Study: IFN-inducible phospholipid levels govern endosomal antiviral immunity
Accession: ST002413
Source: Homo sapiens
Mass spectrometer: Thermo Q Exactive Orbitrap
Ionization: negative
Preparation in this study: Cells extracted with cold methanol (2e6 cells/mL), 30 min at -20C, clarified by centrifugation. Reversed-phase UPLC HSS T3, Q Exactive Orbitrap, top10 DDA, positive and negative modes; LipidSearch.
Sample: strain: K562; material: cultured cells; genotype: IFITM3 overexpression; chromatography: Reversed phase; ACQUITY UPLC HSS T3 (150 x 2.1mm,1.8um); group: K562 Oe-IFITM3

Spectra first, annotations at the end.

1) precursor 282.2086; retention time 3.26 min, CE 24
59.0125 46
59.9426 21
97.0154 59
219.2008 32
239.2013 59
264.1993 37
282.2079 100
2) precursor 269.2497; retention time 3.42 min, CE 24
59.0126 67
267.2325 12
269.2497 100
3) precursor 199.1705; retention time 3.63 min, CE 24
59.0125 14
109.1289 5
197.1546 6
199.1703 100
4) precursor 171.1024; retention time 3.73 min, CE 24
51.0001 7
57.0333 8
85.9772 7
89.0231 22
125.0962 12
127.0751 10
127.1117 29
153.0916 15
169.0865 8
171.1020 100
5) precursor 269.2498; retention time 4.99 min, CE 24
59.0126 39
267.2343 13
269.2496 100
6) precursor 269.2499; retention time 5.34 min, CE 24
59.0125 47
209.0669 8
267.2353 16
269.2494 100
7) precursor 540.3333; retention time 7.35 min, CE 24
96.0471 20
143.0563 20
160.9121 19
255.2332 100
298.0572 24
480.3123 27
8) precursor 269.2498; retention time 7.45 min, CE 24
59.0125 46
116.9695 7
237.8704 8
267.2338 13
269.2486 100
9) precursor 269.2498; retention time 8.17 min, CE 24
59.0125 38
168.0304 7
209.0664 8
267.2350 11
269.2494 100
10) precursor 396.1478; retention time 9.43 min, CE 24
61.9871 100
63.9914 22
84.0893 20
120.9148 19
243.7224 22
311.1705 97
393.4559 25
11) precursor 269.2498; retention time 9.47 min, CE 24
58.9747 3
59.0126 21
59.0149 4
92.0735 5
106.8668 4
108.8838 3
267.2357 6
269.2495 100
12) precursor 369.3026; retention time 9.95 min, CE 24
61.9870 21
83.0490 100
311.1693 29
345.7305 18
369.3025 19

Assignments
1 (282.2086): Composition C16H28NO3-; not identified further.
Peaks:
  59.0125: C2H3O2-
  239.2013: C15H27O2- (HNCO lost)
  264.1993: C16H26NO2- (H2O lost)
  282.2079: C16H28NO3- precursor
2 (269.2497): Composition C17H33O2-; not identified further.
Peaks:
  59.0126: C2H3O2-
  269.2497: C17H33O2- precursor
3 (199.1705): Composition C12H23O2-; not identified further.
Possible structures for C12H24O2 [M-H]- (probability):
  Decyl acetate, CCCCCCCCCCOC(C)=O (0.25)
  other (0.75)
Peaks:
  59.0125: C2H3O2- (C10H20 lost)
  199.1703: C12H23O2- precursor
4 (171.1024): Composition C9H15O3-; not identified further.
Peaks:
  57.0333: C3H5O- (C6H10O2 lost)
  89.0231: C3H5O3- (C6H10 lost)
  125.0962: C8H13O- (CH2O2 lost)
  127.1117: C8H15O- (CO2 lost)
  153.0916: C9H13O2- (H2O lost)
  171.1020: C9H15O3- precursor
5 (269.2498): Likely formula C17H34O2 ([M-H]-, ion C17H33O2-). Likely class: Fatty Acyls.
Possible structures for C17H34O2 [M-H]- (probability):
  17-hydroxyheptadecanal, O=CCCCCCCCCCCCCCCCCO (0.14)
  heptadec-4-ene-1,2-diol, CCCCCCCCCCCCC=CCC(O)CO (0.07)
  17-hydroxyheptadecan-2-one, CC(=O)CCCCCCCCCCCCCCCO (0.04)
  other (0.75)
Peaks:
  59.0126: C2H3O2-
  269.2496: C17H33O2- precursor
6 (269.2499): Likely formula C17H34O2 ([M-H]-, ion C17H33O2-).
Possible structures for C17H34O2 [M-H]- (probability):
  17-hydroxyheptadecanal, O=CCCCCCCCCCCCCCCCCO (0.14)
  heptadec-4-ene-1,2-diol, CCCCCCCCCCCCC=CCC(O)CO (0.07)
  17-hydroxyheptadecan-2-one, CC(=O)CCCCCCCCCCCCCCCO (0.04)
  other (0.75)
Peaks:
  59.0125: C2H3O2-
  269.2494: C17H33O2- precursor
7 (540.3333): Level 3: LPC 16:0 | C24H50NO7P | [M+HCOO]-.
Peaks:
  96.0471: C5H6NO-
  255.2332: C16H31O2-
  480.3123: C23H47NO7P- (C2H4O2 lost)
8 (269.2498): Likely formula C17H34O2 ([M-H]-, ion C17H33O2-).
Possible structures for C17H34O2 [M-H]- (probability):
  17-hydroxyheptadecanal, O=CCCCCCCCCCCCCCCCCO (0.09)
  heptadec-8-ene-1,2-diol, CCCCCCCCC=CCCCCCC(O)CO (0.05)
  other (0.86)
Peaks:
  59.0125: C2H3O2-
  269.2486: C17H33O2- precursor
9 (269.2498): Likely formula C17H34O2 ([M-H]-, ion C17H33O2-). Likely class: Fatty Acyls.
Possible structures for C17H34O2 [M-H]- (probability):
  17-hydroxyheptadecanal, O=CCCCCCCCCCCCCCCCCO (0.14)
  heptadec-4-ene-1,2-diol, CCCCCCCCCCCCC=CCC(O)CO (0.07)
  17-hydroxyheptadecan-2-one, CC(=O)CCCCCCCCCCCCCCCO (0.04)
  other (0.75)
Peaks:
  59.0125: C2H3O2-
  269.2494: C17H33O2- precursor
10 (396.1478): Unassigned.
11 (269.2498): Likely formula C17H34O2 ([M-H]-, ion C17H33O2-).
Peaks:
  59.0126: C2H3O2-
  59.0149: C2H3O2-
  269.2495: C17H33O2- precursor
12 (369.3026): Composition C22H41O4-; not identified further. Likely class: Fatty Acyls.
Peaks:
  83.0490: C5H7O-
  369.3025: C22H41O4- precursor
